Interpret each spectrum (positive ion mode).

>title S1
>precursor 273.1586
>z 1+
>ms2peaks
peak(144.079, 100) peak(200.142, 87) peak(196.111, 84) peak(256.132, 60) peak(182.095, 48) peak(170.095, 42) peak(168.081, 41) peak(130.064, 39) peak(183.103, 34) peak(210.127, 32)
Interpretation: Ion C16H21N2O2+, likely [M+H]+ of C16H20N2O2; structure open. Confidence 0.96. Eluted at 3.8 min.
Peaks:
  130.064 = C9H8N+
  144.079 = C10H10N+
  168.081 = C12H10N+
  170.095 = C12H12N+
  182.095 = C13H12N+ (loss of C3H9NO2)
  183.103 = C13H13N+•
  196.111 = C14H14N+ (loss of C2H7NO2)
  200.142 = C14H18N+ (loss of C2H3NO2)
  210.127 = C15H16N+ (loss of CH5NO2)
  256.132 = C16H18NO2+ (loss of NH3)
Chance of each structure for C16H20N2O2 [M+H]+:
  CC(C)CC1NC(C(=O)O)Cc2c1[nH]c1ccccc21, p=25%
  CCCCC1NC(C(=O)O)Cc2c1[nH]c1ccccc21, p=6%
  CC(C)=CCc1[nH]c2ccccc2c1CC(N)C(=O)O, p=4%
  something else, p=65%

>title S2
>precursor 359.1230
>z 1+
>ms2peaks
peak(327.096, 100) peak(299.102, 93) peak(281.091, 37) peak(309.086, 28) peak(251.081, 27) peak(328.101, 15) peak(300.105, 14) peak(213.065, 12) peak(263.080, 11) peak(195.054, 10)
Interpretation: Ion C18H19N2O6+, likely [M+H]+ of C18H18N2O6; structure open. Confidence 0.97. Eluted at 4.0 min.
Peaks:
  195.054 = C12H7N2O+
  213.065 = C12H9N2O2+
  251.081 = C15H11N2O2+
  263.080 = C16H11N2O2+ (loss of C2H8O4)
  281.091 = C16H13N2O3+ (loss of C2H6O3)
  299.102 = C16H15N2O4+ (loss of C2H4O2)
  309.086 = C17H13N2O4+ (loss of CH6O2)
  327.096 = C17H15N2O5+ (loss of CH4O)

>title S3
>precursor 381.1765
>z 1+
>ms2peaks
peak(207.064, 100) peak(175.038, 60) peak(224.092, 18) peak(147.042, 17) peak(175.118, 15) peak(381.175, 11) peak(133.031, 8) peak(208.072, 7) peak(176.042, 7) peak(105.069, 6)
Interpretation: Ion C17H25N4O6+, likely [M+H]+ of C17H24N4O6; structure open. Likely class: Carboxylic acids and derivatives. Confidence 0.94. Eluted at 3.0 min.
Peaks:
  105.069 = C8H9+
  147.042 = C9H7O2+
  175.038 = C10H7O3+
  175.118 = C6H15N4O2+
  224.092 = C14H12N2O+•
  381.175 = precursor
Chance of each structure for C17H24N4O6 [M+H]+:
  COc1cc(C=CC(=O)NC(CCCNC(=N)N)C(=O)O)cc(OC)c1O (in silico), p=13%
  something else, p=87%

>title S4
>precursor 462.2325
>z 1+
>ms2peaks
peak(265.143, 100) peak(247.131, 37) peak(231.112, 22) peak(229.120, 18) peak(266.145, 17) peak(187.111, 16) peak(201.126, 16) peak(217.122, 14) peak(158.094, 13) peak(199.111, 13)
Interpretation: The ion is C21H36NO10+. Likely class: Prenol lipids. Confidence 0.99. Eluted at 2.0 min.
Peaks:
  158.094 = C11H12N+
  187.111 = C13H15O+
  199.111 = C14H15O+
  201.126 = C14H17O+
  229.120 = C15H17O2+
  247.131 = C15H19O3+

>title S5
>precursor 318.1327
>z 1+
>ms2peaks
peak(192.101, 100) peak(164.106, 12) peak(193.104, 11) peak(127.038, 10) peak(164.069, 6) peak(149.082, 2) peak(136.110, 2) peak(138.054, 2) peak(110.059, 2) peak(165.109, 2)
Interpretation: Ion C17H20NO5+, likely [M+H]+ of C17H19NO5; structure open. Confidence 0.98. Eluted at 4.0 min.
Peaks:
  127.038 = C6H7O3+
  164.069 = C9H10NO2+
  164.106 = C10H14NO+
  192.101 = C11H14NO2+

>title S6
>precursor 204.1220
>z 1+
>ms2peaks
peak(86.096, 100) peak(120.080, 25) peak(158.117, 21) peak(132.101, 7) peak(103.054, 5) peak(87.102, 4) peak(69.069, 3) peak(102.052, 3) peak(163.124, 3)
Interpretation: The ion is C9H18NO4+. Likely class: Carboxylic acids and derivatives. Confidence 1.00. Eluted at 3.4 min.
Peaks:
  86.096 = C5H12N+
  103.054 = C8H7+
  120.080 = C8H10N+ (loss of CH8O4)
  132.101 = C6H14NO2+ (loss of C3H4O2)
  158.117 = C8H16NO2+ (loss of CH2O2)

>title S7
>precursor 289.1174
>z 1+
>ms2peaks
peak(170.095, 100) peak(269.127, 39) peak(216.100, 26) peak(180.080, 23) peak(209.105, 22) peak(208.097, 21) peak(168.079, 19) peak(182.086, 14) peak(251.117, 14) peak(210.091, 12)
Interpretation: Ion C15H17N2O4+, likely [M+H]+ of C15H16N2O4; structure open. Confidence 0.92. Eluted at 3.2 min.
Peaks:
  168.079 = C12H10N+
  170.095 = C12H12N+
  180.080 = C13H10N+
  208.097 = C14H12N2+•
  209.105 = C14H13N2+ (loss of CH4O4)
  216.100 = C13H14NO2+ (loss of C2H3NO2)
Chance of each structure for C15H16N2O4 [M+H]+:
  O=C(O)CCC1NC(C(=O)O)Cc2c1[nH]c1ccccc21, p=41%
  O=C(O)CCC1(C(=O)O)NCCc2c1[nH]c1ccccc21, p=11%
  something else, p=48%

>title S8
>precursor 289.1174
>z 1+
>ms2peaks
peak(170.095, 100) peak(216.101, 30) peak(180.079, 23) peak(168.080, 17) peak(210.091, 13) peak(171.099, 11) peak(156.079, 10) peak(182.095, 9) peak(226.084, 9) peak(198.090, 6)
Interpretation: Ion C15H17N2O4+, likely [M+H]+ of C15H16N2O4; structure open. Confidence 0.99. Eluted at 2.8 min.
Peaks:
  156.079 = C11H10N+
  168.080 = C12H10N+
  170.095 = C12H12N+
  180.079 = C13H10N+
  182.095 = C13H12N+
  198.090 = C13H12NO+ (loss of C2H5NO3)
  210.091 = C14H12NO+ (loss of CH5NO3)
  216.101 = C13H14NO2+ (loss of C2H3NO2)
  226.084 = C14H12NO2+ (loss of CH5NO2)
Chance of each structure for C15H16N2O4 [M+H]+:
  O=C(O)CCC1NC(C(=O)O)Cc2c1[nH]c1ccccc21, p=49%
  O=C(O)CCC1(C(=O)O)NCCc2c1[nH]c1ccccc21, p=9%
  something else, p=42%

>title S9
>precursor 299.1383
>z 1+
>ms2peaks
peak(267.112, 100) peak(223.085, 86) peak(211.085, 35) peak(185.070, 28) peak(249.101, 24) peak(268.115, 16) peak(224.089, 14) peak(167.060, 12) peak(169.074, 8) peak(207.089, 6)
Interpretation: Ion C17H19N2O3+, likely [M+H]+ of C17H18N2O3; structure open. Likely class: Harmala alkaloids. Confidence 0.95. Eluted at 4.0 min.
Peaks:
  167.060 = C11H7N2+
  169.074 = C11H9N2+
  185.070 = C11H9N2O+
  207.089 = C14H11N2+ (loss of C3H8O3)
  211.085 = C13H11N2O+ (loss of C4H8O2)
  223.085 = C14H11N2O+ (loss of C3H8O2)
  249.101 = C16H13N2O+ (loss of CH6O2)
  267.112 = C16H15N2O2+ (loss of CH4O)

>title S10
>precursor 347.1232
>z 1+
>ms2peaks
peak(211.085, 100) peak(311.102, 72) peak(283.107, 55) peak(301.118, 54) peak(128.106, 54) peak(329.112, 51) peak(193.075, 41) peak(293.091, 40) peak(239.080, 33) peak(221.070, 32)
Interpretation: Ion C17H19N2O6+, likely [M+H]+ of C17H18N2O6; structure open. Confidence 0.98. Eluted at 2.8 min.
Peaks:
  128.106 = C7H14NO+
  193.075 = C13H9N2+
  211.085 = C13H11N2O+
  221.070 = C14H9N2O+
  239.080 = C14H11N2O2+
  283.107 = C16H15N2O3+ (loss of CH2O2 + H2O)
  293.091 = C17H13N2O3+ (loss of 3 H2O)
  301.118 = C16H17N2O4+ (loss of CH2O2)
  311.102 = C17H15N2O4+ (loss of 2 H2O)
  329.112 = C17H17N2O5+ (loss of H2O)
Chance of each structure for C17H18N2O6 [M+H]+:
  O=C(O)c1cc2c([nH]c3ccccc32)c(C(O)CC(O)C(O)CO)n1 (in silico), p=14%
  something else, p=86%

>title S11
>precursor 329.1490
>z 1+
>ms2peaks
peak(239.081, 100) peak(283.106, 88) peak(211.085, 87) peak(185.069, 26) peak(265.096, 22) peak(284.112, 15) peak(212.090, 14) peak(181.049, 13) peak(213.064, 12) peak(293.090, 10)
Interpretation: Ion C18H21N2O4+, likely [M+H]+ of C18H20N2O4; structure open. Likely class: Harmala alkaloids. Confidence 0.97. Eluted at 3.9 min.
Peaks:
  181.049 = C9H9O4+
  185.069 = C11H9N2O+
  211.085 = C13H11N2O+
  213.064 = C12H9N2O2+
  239.081 = C14H11N2O2+ (loss of C4H10O2)
  265.096 = C16H13N2O2+ (loss of C2H8O2)
  283.106 = C16H15N2O3+ (loss of C2H6O)
Chance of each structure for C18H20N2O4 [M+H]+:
  CCOC(CC(=O)c1nccc2c1[nH]c1ccccc12)C(O)CO (in silico), p=12%
  something else, p=88%

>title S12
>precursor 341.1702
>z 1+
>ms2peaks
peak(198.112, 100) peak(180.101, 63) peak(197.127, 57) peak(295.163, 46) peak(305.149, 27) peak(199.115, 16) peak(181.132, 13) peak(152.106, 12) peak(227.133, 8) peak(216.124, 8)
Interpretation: The ion is C16H25N2O6+. Confidence 1.00. Eluted at 2.9 min.
Peaks:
  152.106 = C9H14NO+
  180.101 = C10H14NO2+
  181.132 = C10H17N2O+
  197.127 = C10H17N2O2+
  198.112 = C10H16NO3+
  295.163 = C15H23N2O4+ (loss of CH2O2)
  305.149 = C16H21N2O4+ (loss of 2 H2O)
Chance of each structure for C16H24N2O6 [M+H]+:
  Miridesap, O=C(O)C1CCCN1C(=O)CCCCC(=O)N1CCCC1C(=O)O, p=18%
  something else, p=82%

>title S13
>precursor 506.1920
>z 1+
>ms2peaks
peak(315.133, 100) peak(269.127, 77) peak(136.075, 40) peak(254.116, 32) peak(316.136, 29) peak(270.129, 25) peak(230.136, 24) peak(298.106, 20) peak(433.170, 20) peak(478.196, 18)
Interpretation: Ion C27H28N3O7+, likely [M+H]+ of C27H27N3O7; structure open. Likely class: Carboxylic acids and derivatives. Confidence 0.96. Eluted at 3.2 min.
Peaks:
  136.075 = C8H10NO+
  230.136 = C11H20NO4+
  254.116 = C16H16NO2+
  269.127 = C16H17N2O2+
  298.106 = C17H16NO4+
  433.170 = C25H25N2O5+ (loss of C2H3NO2)
  478.196 = C26H28N3O6+ (loss of CO)
Chance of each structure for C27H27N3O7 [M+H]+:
  NC1Cc2ccc(O)c(c2)Oc2ccc(cc2)CC(C(=O)O)NC(=O)C(Cc2ccc(O)cc2)NC1=O (in silico), p=14%
  NC1Cc2ccc(cc2)Oc2cc(ccc2O)CC(C(=O)O)N=C(O)C(Cc2ccc(O)cc2)N=C1O (in silico), p=3%
  something else, p=83%

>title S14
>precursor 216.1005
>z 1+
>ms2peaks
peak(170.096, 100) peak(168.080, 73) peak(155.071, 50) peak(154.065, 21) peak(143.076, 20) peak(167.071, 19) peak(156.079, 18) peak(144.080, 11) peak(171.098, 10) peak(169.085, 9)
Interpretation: The ion is C13H14NO2+. Likely class: Indoles and derivatives. May be an in-source fragment. Confidence 0.99. May be an in-source fragment of S8. Eluted at 2.8 min.
Peaks:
  144.080 = C10H10N+ (loss of C3H4O2)
  154.065 = C11H8N+ (loss of C2H6O2)
  155.071 = C11H9N+•
  156.079 = C11H10N+ (loss of C2H4O2)
  167.071 = C12H9N+•
  168.080 = C12H10N+ (loss of CH4O2)
  170.096 = C12H12N+ (loss of CH2O2)

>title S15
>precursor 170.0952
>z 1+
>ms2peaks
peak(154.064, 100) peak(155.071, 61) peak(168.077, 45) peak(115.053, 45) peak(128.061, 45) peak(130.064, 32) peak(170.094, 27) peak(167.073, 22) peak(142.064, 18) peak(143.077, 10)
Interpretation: The ion is C12H12N+. Confidence 1.00. Eluted at 3.0 min.
Peaks:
  115.053 = C9H7+ (loss of C3H5N)
  128.061 = C10H8+•
  130.064 = C9H8N+ (loss of C3H4)
  142.064 = C10H8N+ (loss of C2H4)
  154.064 = C11H8N+ (loss of CH4)
  155.071 = C11H9N+•
  170.094 = precursor

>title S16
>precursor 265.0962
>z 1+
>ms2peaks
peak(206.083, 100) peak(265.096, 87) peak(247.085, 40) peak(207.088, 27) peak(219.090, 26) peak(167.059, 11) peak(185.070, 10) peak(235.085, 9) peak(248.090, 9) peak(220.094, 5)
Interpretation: The ion is C16H13N2O2+. Confidence 1.00. Eluted at 3.9 min.
Peaks:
  167.059 = C11H7N2+ (loss of C5H6O2)
  185.070 = C11H9N2O+ (loss of C5H4O)
  206.083 = C14H10N2+•
  219.090 = C15H11N2+ (loss of CH2O2)
  235.085 = C15H11N2O+ (loss of CH2O)
  247.085 = C16H11N2O+ (loss of H2O)
  265.096 = precursor

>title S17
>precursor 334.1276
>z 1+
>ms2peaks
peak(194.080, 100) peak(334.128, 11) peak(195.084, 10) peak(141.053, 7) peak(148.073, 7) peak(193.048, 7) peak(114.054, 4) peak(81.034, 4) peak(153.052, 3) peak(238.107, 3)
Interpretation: Ion C17H20NO6+, likely [M+H]+ of C17H19NO6; structure open. Confidence 0.91. Eluted at 3.5 min.
Peaks:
  114.054 = C5H8NO2+
  141.053 = C7H9O3+
  148.073 = C9H10NO+
  193.048 = C10H9O4+
  194.080 = C10H12NO3+
  334.128 = precursor

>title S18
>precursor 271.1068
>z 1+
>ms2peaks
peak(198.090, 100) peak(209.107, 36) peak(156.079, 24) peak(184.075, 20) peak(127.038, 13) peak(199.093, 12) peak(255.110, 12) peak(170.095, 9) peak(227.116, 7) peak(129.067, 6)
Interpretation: The ion is C15H15N2O3+. Confidence 0.91. Eluted at 3.1 min.
Peaks:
  127.038 = C6H7O3+
  156.079 = C11H10N+
  170.095 = C12H12N+
  184.075 = C12H10NO+ (loss of C3H5NO2)
  198.090 = C13H12NO+ (loss of C2H3NO2)
  209.107 = C14H13N2+ (loss of CH2O3)
  227.116 = C14H15N2O+ (loss of CO2)
Chance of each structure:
  Cuscutamine, O=C(O)C1Cc2c([nH]c3ccccc23)C2CCC(=O)N12 as [M+H]+, p=10%
  O=C(O)CCC1NC(C(=O)O)Cc2c1[nH]c1ccccc21 as [M+H-H2O]+, p=3%
  something else, p=87%

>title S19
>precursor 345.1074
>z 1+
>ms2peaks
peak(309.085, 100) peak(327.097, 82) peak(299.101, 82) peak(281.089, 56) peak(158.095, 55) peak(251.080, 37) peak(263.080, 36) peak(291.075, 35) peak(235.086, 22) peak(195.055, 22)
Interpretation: Ion C17H17N2O6+, likely [M+H]+ of C17H16N2O6; structure open. Likely class: Harmala alkaloids. Confidence 0.97. Eluted at 4.1 min.
Peaks:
  158.095 = C11H12N+
  195.055 = C12H7N2O+
  235.086 = C15H11N2O+
  251.080 = C15H11N2O2+ (loss of C2H6O4)
  263.080 = C16H11N2O2+ (loss of CH6O4)
  281.089 = C16H13N2O3+ (loss of CH2O2 + H2O)
  291.075 = C17H11N2O3+ (loss of 3 H2O)
  299.101 = C16H15N2O4+ (loss of CH2O2)
  309.085 = C17H13N2O4+ (loss of 2 H2O)
  327.097 = C17H15N2O5+ (loss of H2O)

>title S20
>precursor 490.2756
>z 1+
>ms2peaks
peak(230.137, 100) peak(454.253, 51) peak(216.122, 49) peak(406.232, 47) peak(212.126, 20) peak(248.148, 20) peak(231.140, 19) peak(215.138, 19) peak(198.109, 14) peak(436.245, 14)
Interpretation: Ion C22H40N3O9+, likely [M+H]+ of C22H39N3O9; structure open. Likely class: Carboxylic acids and derivatives. Confidence 0.93. Eluted at 3.1 min.
Peaks:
  212.126 = C11H18NO3+
  215.138 = C10H19N2O3+
  216.122 = C10H18NO4+
  230.137 = C11H20NO4+
  248.148 = C11H22NO5+
  406.232 = C21H32N3O5+ (loss of CH8O4)
  454.253 = C22H36N3O7+ (loss of 2 H2O)

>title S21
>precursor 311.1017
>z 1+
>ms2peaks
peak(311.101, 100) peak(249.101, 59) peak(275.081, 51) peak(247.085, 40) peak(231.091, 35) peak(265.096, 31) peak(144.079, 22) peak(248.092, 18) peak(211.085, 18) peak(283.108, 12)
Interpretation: Ion C17H15N2O4+, likely [M+H]+ of C17H14N2O4; structure open. Confidence 0.96. Eluted at 3.6 min.
Peaks:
  144.079 = C10H10N+
  211.085 = C13H11N2O+
  231.091 = C16H11N2+ (loss of CH4O4)
  247.085 = C16H11N2O+ (loss of CH2O2 + H2O)
  248.092 = C16H12N2O+•
  249.101 = C16H13N2O+ (loss of CH2O3)
  265.096 = C16H13N2O2+ (loss of CH2O2)
  275.081 = C17H11N2O2+ (loss of 2 H2O)
  311.101 = precursor

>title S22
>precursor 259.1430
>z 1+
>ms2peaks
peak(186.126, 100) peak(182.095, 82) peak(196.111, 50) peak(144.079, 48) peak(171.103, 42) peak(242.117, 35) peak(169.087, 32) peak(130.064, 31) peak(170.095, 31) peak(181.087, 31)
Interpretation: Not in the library, but it fragments like 1-Ethyl-2,3,4,9-tetrahydro-1H-beta-carboline-3-carboxylic acid (CCC1NC(C(=O)O)Cc2c1[nH]c1ccccc21) offset by +14.0157 = +CH2. Likely C15H18N2O2, observed as [M+H]+. Treat the relationship as a lead only. Eluted at 3.4 min.
Peaks:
  130.064 = C9H8N+
  144.079 = C10H10N+
  169.087 = C12H11N+•
  170.095 = C12H12N+ (loss of C3H7NO2)
  171.103 = C12H13N+•
  181.087 = C13H11N+•
  182.095 = C13H12N+ (loss of C2H7NO2)
  186.126 = C13H16N+ (loss of C2H3NO2)
  196.111 = C14H14N+ (loss of CH5NO2)

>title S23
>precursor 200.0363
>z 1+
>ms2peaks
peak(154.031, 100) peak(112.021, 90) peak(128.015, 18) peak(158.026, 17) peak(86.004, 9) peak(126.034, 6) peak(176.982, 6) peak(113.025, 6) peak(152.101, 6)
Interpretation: Ion C8H10NO3S+, likely [M+H]+ of C8H9NO3S; structure open. Likely class: Carboxylic acids and derivatives. Confidence 0.97. Eluted at 2.4 min.
Peaks:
  112.021 = C5H6NS+ (loss of C3H4O3)
  128.015 = C5H6NOS+ (loss of C3H4O2)
  154.031 = C7H8NOS+ (loss of CH2O2)
  158.026 = C6H8NO2S+ (loss of C2H2O)

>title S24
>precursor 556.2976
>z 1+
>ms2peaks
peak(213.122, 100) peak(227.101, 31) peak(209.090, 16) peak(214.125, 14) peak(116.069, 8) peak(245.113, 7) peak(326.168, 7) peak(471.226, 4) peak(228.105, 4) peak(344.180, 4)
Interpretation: Ion C25H42N5O9+, likely [M+H]+ of C25H41N5O9; structure open. Confidence 0.98. Eluted at 3.2 min.
Peaks:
  116.069 = C5H10NO2+
  209.090 = C10H13N2O3+
  213.122 = C10H17N2O3+
  227.101 = C10H15N2O4+
  245.113 = C10H17N2O5+
  326.168 = C15H24N3O5+
Chance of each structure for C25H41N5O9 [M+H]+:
  CC(=O)NC(C(=O)NC(C(=O)NC(C(=O)N1CCCC1C(=O)N1CCCC1C(=O)O)C(C)C)C(C)O)C(C)O (in silico), p=21%
  something else, p=79%

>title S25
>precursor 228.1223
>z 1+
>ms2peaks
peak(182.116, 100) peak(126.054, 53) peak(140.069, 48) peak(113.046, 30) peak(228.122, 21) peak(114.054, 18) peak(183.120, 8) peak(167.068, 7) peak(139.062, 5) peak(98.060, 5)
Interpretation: Ion C11H18NO4+, likely [M+H]+ of C11H17NO4; structure open. Likely class: Carboxylic acids and derivatives. Confidence 0.96. Eluted at 3.6 min.
Peaks:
  98.060 = C5H8NO+
  114.054 = C5H8NO2+
  126.054 = C6H8NO2+
  140.069 = C7H10NO2+ (loss of C4H8O2)
  167.068 = C9H11O3+ (loss of C2H7NO)
  182.116 = C10H16NO2+ (loss of CH2O2)
  228.122 = precursor

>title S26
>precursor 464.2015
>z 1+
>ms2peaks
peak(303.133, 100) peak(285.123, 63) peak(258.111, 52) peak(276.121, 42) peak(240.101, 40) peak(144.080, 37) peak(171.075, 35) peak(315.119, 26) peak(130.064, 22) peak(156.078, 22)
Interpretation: Ion C22H30N3O8+, likely [M+H]+ of C22H29N3O8; structure open. Confidence 0.91. Eluted at 3.3 min.
Peaks:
  130.064 = C9H8N+
  144.080 = C10H10N+
  171.075 = C7H11N2O3+
  240.101 = C15H14NO2+
  258.111 = C15H16NO3+
  276.121 = C15H18NO4+
  285.123 = C16H17N2O3+
  303.133 = C16H19N2O4+
  315.119 = C18H19O5+
Chance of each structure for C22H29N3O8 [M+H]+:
  O=C(CNC(Cc1c[nH]c2ccccc12)C(=O)N1CCCC1C(=O)O)C(O)C(O)C(O)CO (in silico), p=8%
  NC(Cc1cn(C2OC(CO)C(O)C(O)C2O)c2ccccc12)C(=O)N1CCCC1C(=O)O (in silico), p=3%
  something else, p=89%

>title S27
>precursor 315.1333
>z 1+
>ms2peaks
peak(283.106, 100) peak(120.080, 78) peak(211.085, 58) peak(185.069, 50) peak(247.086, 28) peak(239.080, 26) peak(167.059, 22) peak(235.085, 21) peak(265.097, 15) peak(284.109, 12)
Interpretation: Ion C17H19N2O4+, likely [M+H]+ of C17H18N2O4; structure open. Likely class: Harmala alkaloids. Confidence 0.98. Eluted at 3.7 min.
Peaks:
  120.080 = C8H10N+
  167.059 = C11H7N2+
  185.069 = C11H9N2O+
  211.085 = C13H11N2O+
  235.085 = C15H11N2O+ (loss of C2H8O3)
  239.080 = C14H11N2O2+ (loss of C3H8O2)
  247.086 = C16H11N2O+ (loss of CH8O3)
  265.097 = C16H13N2O2+ (loss of CH6O2)
  283.106 = C16H15N2O3+ (loss of CH4O)
Chance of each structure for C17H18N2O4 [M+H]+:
  COC(CC(=O)c1nccc2c1[nH]c1ccccc12)C(O)CO (in silico), p=13%
  something else, p=87%

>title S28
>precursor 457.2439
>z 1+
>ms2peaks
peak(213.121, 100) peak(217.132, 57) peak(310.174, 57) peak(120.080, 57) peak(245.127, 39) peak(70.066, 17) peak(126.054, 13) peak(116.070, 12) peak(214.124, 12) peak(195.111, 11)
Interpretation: Ion C24H33N4O5+, likely [M+H]+ of C24H32N4O5; structure open. Likely class: Polypeptides. Confidence 0.98. Eluted at 3.3 min.
Peaks:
  116.070 = C5H10NO2+
  120.080 = C8H10N+
  126.054 = C6H8NO2+
  195.111 = C10H15N2O2+
  213.121 = C10H17N2O3+
  217.132 = C13H17N2O+
  245.127 = C14H17N2O2+
  310.174 = C15H24N3O4+
Chance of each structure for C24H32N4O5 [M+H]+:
  NC(Cc1ccccc1)C(=O)N1CCCC1C(=O)N1CCCC1C(=O)N1CCCC1C(=O)O (in silico), p=22%
  something else, p=78%

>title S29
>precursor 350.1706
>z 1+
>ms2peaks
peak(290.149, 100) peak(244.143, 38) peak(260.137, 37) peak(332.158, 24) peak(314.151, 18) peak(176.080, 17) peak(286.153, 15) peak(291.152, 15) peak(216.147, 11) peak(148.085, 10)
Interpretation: Ion C17H24N3O5+, likely [M+H]+ of C17H23N3O5; structure open. Confidence 0.95. Eluted at 3.4 min.
Peaks:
  148.085 = C8H10N3+
  176.080 = C9H10N3O+
  216.147 = C13H18N3+
  244.143 = C14H18N3O+
  260.137 = C14H18N3O2+ (loss of C3H6O3)
  286.153 = C16H20N3O2+ (loss of CH2O2 + H2O)
  290.149 = C15H20N3O3+ (loss of C2H4O2)
  332.158 = C17H22N3O4+ (loss of H2O)

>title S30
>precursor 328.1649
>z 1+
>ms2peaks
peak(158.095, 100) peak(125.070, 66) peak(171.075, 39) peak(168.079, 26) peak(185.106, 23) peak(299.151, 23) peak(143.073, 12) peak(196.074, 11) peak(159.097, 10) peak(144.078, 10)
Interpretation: Ion C18H22N3O3+, likely [M+H]+ of C18H21N3O3; structure open. Likely class: Harmala alkaloids. Confidence 0.99. Eluted at 3.6 min.
Peaks:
  125.070 = C6H9N2O+
  144.078 = C10H10N+
  158.095 = C11H12N+
  168.079 = C12H10N+
  171.075 = C7H11N2O3+
  185.106 = C12H13N2+
  196.074 = C13H10NO+
Chance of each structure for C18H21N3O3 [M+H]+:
  CC1NC(C(=O)N2CCCC2C(=O)O)Cc2c1[nH]c1ccccc21 (in silico), p=17%
  something else, p=83%

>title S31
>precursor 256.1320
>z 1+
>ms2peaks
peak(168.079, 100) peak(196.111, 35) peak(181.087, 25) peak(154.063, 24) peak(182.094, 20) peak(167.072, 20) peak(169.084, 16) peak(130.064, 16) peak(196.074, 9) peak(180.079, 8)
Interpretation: The ion is C16H18NO2+. Confidence 1.00. Eluted at 3.9 min.
Peaks:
  130.064 = C9H8N+
  154.063 = C11H8N+
  167.072 = C12H9N+•
  168.079 = C12H10N+ (loss of C4H8O2)
  180.079 = C13H10N+ (loss of C3H8O2)
  181.087 = C13H11N+•
  182.094 = C13H12N+ (loss of C3H6O2)
  196.074 = C13H10NO+ (loss of C3H8O)
  196.111 = C14H14N+ (loss of C2H4O2)

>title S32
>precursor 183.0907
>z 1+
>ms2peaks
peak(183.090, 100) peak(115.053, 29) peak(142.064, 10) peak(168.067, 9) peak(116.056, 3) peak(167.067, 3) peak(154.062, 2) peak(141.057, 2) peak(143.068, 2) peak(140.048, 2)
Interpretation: The ion is C12H11N2+. Likely class: Harmala alkaloids. Confidence 1.00. Eluted at 3.4 min.
Peaks:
  115.053 = C9H7+ (loss of C3H4N2)
  140.048 = C10H6N+ (loss of C2H5N)
  142.064 = C10H8N+ (loss of C2H3N)
  168.067 = C11H8N2+•
  183.090 = precursor

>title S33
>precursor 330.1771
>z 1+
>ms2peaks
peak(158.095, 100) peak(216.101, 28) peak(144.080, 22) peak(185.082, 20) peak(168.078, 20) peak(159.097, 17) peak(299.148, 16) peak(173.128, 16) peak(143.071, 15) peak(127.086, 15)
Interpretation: Ion C18H24N3O3+, likely [M+H]+ of C18H23N3O3; structure open. Likely class: Harmala alkaloids. Confidence 0.95. Eluted at 3.6 min.
Peaks:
  127.086 = C6H11N2O+
  143.071 = C10H9N+•
  144.080 = C10H10N+
  158.095 = C11H12N+
  168.078 = C12H10N+
  173.128 = C8H17N2O2+
  185.082 = C12H11NO+•
  216.101 = C13H14NO2+
Chance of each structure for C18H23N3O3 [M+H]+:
  CC1NC(C(=O)NC(C(=O)O)C(C)C)Cc2c1[nH]c1ccccc21 (in silico), p=22%
  something else, p=78%

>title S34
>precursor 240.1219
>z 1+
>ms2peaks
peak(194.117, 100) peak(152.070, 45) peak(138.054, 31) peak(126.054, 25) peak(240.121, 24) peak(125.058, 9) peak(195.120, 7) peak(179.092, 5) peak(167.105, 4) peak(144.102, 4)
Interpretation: Ion C12H18NO4+, likely [M+H]+ of C12H17NO4; structure open. Likely class: Carboxylic acids and derivatives. Confidence 0.95. Eluted at 3.2 min.
Peaks:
  125.058 = C7H9O2+
  126.054 = C6H8NO2+
  138.054 = C7H8NO2+
  152.070 = C8H10NO2+ (loss of C4H8O2)
  167.105 = C10H15O2+ (loss of C2H3NO2)
  194.117 = C11H16NO2+ (loss of CH2O2)
  240.121 = precursor
Chance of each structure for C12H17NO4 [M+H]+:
  Cc1c(O)c(=O)ccn1C(CC(C)C)C(=O)O, p=14%
  Cc1cc(O)cc(=O)n1C(CC(C)C)C(=O)O, p=10%
  CCC(C)C(C(=O)O)n1ccc(=O)c(O)c1C, p=4%
  something else, p=72%

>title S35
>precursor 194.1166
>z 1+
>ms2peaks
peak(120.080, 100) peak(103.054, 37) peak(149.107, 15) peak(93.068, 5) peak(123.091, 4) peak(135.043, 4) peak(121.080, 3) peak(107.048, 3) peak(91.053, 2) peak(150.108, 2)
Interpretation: The ion is C11H16NO2+. May be an in-source fragment. Confidence 1.00. Eluted at 3.2 min.
Peaks:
  93.068 = C7H9+
  103.054 = C8H7+ (loss of C3H9NO2)
  120.080 = C8H10N+ (loss of C3H6O2)

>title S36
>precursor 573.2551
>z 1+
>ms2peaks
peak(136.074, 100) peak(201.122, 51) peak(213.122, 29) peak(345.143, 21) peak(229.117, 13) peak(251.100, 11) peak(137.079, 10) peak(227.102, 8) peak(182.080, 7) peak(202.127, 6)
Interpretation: Ion C28H37N4O9+, likely [M+H]+ of C28H36N4O9; structure open. Likely class: Polypeptides. Confidence 0.98. Eluted at 3.6 min.
Peaks:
  136.074 = C8H10NO+
  182.080 = C9H12NO3+
  201.122 = C9H17N2O3+
  213.122 = C10H17N2O3+
  227.102 = C10H15N2O4+
  229.117 = C10H17N2O4+
  251.100 = C12H15N2O4+
Chance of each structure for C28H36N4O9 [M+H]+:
  CCC(C)C(NC(=O)C(N)CC(=O)O)C(=O)NC(Cc1ccc(O)cc1)C(=O)NC(Cc1ccc(O)cc1)C(=O)O (in silico), p=7%
  CC(C)CC(NC(=O)C(N)CC(=O)O)C(=O)NC(Cc1ccc(O)cc1)C(=O)NC(Cc1ccc(O)cc1)C(=O)O (in silico), p=6%
  something else, p=87%

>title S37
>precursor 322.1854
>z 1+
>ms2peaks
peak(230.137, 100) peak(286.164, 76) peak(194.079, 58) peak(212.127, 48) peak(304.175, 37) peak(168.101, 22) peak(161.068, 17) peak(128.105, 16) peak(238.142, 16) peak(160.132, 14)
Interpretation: Ion C14H28NO7+, likely [M+H]+ of C14H27NO7; structure open. Likely class: Carboxylic acids and derivatives. Confidence 0.95. Eluted at 2.6 min.
Peaks:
  160.132 = C8H18NO2+
  168.101 = C9H14NO2+
  212.127 = C11H18NO3+
  230.137 = C11H20NO4+ (loss of C3H8O3)
  238.142 = C13H20NO3+ (loss of CH8O4)
  286.164 = C14H24NO5+ (loss of 2 H2O)
  304.175 = C14H26NO6+ (loss of H2O)
Chance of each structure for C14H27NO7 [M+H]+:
  CCOC(=O)C(CC(C)C)NCC(=O)C(O)C(O)C(O)CO (in silico), p=10%
  something else, p=90%

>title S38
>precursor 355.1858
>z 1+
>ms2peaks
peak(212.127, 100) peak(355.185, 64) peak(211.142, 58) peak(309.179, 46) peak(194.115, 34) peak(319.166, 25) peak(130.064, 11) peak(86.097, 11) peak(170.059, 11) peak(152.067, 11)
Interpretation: The ion is C17H27N2O6+. Confidence 0.95. Eluted at 3.5 min.
Peaks:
  130.064 = C9H8N+
  170.059 = C11H8NO+
  194.115 = C11H16NO2+
  211.142 = C11H19N2O2+
  212.127 = C11H18NO3+
  309.179 = C16H25N2O4+ (loss of CH2O2)
  355.185 = precursor
Chance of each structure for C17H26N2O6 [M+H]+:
  CC(C)CC1C(=O)N2CCCC2C2(O)OC(C(=O)O)(C(C)C)C(=O)N12, p=14%
  O=C(O)CC=CCC(=O)NCCCCCNC(=O)CC=CCC(=O)O (in silico), p=3%
  something else, p=83%

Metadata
Source given for the study: food metagenome
Acquired on: maXis
Sample: setting: liquid; food category: food_source_plant; material: Soy_sauce; extract: ethanol-water (9:1); method: C18 reverse phase UHPLC, ESI positive, Bruker maXis impact HD
Dataset: GFOP - Food - Beverage - Data set 1
